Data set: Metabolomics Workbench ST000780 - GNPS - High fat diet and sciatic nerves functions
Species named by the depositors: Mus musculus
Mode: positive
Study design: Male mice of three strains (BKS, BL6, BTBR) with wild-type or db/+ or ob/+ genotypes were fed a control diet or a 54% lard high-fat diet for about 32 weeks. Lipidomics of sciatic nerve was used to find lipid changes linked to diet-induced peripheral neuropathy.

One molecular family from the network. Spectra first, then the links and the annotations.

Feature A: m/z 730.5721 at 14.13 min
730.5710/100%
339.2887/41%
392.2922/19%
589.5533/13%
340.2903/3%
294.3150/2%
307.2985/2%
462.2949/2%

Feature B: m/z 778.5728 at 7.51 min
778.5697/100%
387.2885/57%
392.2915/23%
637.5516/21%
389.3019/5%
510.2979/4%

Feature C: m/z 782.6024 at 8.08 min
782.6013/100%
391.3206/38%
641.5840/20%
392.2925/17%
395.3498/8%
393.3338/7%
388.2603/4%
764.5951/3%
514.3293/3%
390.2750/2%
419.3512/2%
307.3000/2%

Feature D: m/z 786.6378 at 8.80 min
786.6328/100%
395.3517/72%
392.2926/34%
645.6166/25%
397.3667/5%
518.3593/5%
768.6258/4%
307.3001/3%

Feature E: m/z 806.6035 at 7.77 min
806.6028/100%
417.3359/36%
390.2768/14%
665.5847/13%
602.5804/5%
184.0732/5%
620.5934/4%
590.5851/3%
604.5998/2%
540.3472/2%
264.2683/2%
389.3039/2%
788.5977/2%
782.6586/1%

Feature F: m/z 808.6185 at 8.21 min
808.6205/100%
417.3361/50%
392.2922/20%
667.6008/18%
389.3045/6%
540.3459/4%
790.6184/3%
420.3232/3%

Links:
F - B: 30.0457 (+C2H6)
F - E: 2.0150 (+H2)
D - B: 8.0650 (+H8)
B - A: 48.0006 (+C4)
C - B: 4.0297 (+H4)

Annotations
F: C47H87NO7P+; most likely C47H86NO7P as [M+H]+. No structure assigned. Class: Glycerophospholipids.
B: C45H80NO7P, [M+H]+: PE O-40:6 or an isomer (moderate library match). Compound class: ether phosphatidylethanolamine.
E: Ion formula C47H85NO7P+; adduct and structure open. Class: Glycerophospholipids.
D: C45H89NO7P+; most likely C45H88NO7P as [M+H]+. No structure assigned. Class: Glycerophospholipids.
A: C41H81NO7P+; most likely C41H80NO7P as [M+H]+. No structure assigned.
C: [M+H]+ of C45H84NO7P. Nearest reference: PE O-40:4; the fit is partial. Class: ether phosphatidylethanolamine.
